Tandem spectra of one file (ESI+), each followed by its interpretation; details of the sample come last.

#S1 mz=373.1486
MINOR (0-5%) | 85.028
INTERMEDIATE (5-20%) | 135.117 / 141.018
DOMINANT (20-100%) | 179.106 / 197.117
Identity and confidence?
Likely formula C17H24O9 ([M+H]+, ion C17H25O9+). Eluted at 9.6 min.
Possible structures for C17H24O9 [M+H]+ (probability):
- CC1(C)CC(OC2OC(C(=O)O)C(O)C(O)C2O)CC2(C)OC(=O)C=C12 (in silico), p=18%
- none of these, p=82%
Peak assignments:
- 85.028 C4H5O2+
- 135.117 C10H15+
- 141.018 C6H5O4+
- 179.106 C11H15O2+ (loss of C6H10O7)
- 197.117 C11H17O3+ (loss of C6H8O6)

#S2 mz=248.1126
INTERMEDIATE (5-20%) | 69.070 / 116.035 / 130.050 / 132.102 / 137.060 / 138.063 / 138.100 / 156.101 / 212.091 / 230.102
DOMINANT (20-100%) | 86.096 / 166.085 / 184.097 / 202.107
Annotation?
Likely formula C10H17NO6 ([M+H]+, ion C10H18NO6+). Class: Carboxylic acids and derivatives. Eluted at 9.6 min.
Possible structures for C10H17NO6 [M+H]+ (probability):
- CCC(C)C(NC(=O)C(O)CC(=O)O)C(=O)O (in silico), p=16%
- CCC(C)C(NC(=O)CC(O)C(=O)O)C(=O)O, p=5%
- none of these, p=79%
Peak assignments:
- 69.070 C5H9+ (loss of C5H9NO6)
- 86.096 C5H12N+ (loss of C5H6O6)
- 116.035 C4H6NO3+ (loss of C6H12O3)
- 130.050 C5H8NO3+ (loss of C5H10O3)
- 132.102 C6H14NO2+ (loss of C4H4O4)
- 137.060 C8H9O2+ (loss of C2H9NO4)
- 156.101 C8H14NO2+ (loss of C2H4O4)
- 166.085 C9H12NO2+ (loss of CH6O4)
- 184.097 C9H14NO3+ (loss of CH2O2 + H2O)
- 202.107 C9H16NO4+ (loss of CH2O2)
- 212.091 C10H14NO4+ (loss of 2 H2O)
- 230.102 C10H16NO5+ (loss of H2O)

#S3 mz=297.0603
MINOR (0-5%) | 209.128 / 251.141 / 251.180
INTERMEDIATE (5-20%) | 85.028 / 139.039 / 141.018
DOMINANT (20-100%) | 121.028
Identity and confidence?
Composition C13H13O8+; not identified further. Eluted at 9.6 min.
Possible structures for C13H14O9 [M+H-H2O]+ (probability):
- 1-Salicylate glucuronide, O=C(O)c1ccccc1OC1OC(C(=O)O)C(O)C(O)C1O, p=20%
- Salicylacyl glucuronide, O=C(OC1OC(C(=O)O)C(O)C(O)C1O)c1ccccc1O, p=6%
- none of these, p=74%
Peak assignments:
- 85.028 C4H5O2+
- 121.028 C7H5O2+ (loss of C6H8O6)
- 139.039 C7H7O3+ (loss of C6H6O5)
- 141.018 C6H5O4+ (loss of C7H8O4)

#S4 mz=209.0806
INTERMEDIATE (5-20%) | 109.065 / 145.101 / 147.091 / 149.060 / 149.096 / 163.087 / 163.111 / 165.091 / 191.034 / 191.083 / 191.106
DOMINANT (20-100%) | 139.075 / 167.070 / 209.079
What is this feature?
Composition C11H13O4+; not identified further. Eluted at 9.6 min.
Peak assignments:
- 109.065 C7H9O+ (loss of C4H4O3)
- 139.075 C8H11O2+ (loss of C3H2O2)
- 149.060 C9H9O2+ (loss of C2H4O2)
- 165.091 C10H13O2+ (loss of CO2)
- 167.070 C9H11O3+ (loss of C2H2O)
- 209.079 C11H13O4+ (precursor)

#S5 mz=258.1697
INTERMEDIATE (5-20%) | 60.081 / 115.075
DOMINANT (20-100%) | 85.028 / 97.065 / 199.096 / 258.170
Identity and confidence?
acylcarnitine; CAR 6:1; C13H23NO4; [M+H]+. Eluted at 9.6 min.
Peak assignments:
- 60.081 C3H10N+ (loss of C10H14O4)
- 85.028 C4H5O2+ (loss of C9H19NO2)
- 97.065 C6H9O+ (loss of C7H15NO3)
- 115.075 C6H11O2+ (loss of C7H13NO2)
- 199.096 C10H15O4+ (loss of C3H9N)
- 258.170 C13H24NO4+ (precursor)

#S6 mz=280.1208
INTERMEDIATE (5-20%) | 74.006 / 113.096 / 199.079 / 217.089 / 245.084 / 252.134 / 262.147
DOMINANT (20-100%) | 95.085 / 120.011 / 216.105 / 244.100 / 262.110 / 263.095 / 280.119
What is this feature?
No confident match or formula. Eluted at 9.6 min.

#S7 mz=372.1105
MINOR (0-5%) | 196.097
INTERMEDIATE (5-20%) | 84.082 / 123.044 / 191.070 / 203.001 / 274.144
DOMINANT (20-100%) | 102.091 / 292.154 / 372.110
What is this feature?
Likely formula C16H21NO7S ([M+H]+, ion C16H22NO7S+). Eluted at 9.6 min.
Possible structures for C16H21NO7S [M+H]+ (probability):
- O=C(CCC=Cc1ccc(O)c(OS(=O)(=O)O)c1)N1CCC(O)CC1, p=40%
- none of these, p=60%
Peak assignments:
- 84.082 C5H10N+
- 102.091 C5H12NO+
- 123.044 C7H7O2+
- 191.070 C11H11O3+ (loss of C5H11NO4S)
- 196.097 C10H14NO3+ (loss of C6H8O4S)
- 203.001 C7H7O5S+ (loss of C9H15NO2)
- 274.144 C16H20NO3+ (loss of H2O4S)
- 292.154 C16H22NO4+ (loss of SO3)
- 372.110 C16H22NO7S+ (precursor)

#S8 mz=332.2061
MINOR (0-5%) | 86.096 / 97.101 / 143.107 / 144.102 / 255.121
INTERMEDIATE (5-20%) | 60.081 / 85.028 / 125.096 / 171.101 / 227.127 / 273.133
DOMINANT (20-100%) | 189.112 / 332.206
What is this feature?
Fragments are those of a acylcarnitine. Mass fits CAR 9:1;O2, C16H29NO6, as [M+H]+. Eluted at 9.6 min.
Peak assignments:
- 60.081 C3H10N+
- 85.028 C4H5O2+
- 86.096 C5H12N+
- 97.101 C7H13+
- 125.096 C8H13O+
- 143.107 C8H15O2+ (loss of C8H15NO4)
- 144.102 C7H14NO2+ (loss of C9H16O4)
- 171.101 C9H15O3+ (loss of C7H15NO3)
- 189.112 C9H17O4+ (loss of C7H13NO2)
- 227.127 C12H19O4+ (loss of C4H11NO2)
- 273.133 C13H21O6+ (loss of C3H9N)
- 332.206 C16H30NO6+ (precursor)

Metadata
Source: Homo sapiens
Material: urine
Method: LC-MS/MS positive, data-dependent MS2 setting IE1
Treatment: smokers
Title: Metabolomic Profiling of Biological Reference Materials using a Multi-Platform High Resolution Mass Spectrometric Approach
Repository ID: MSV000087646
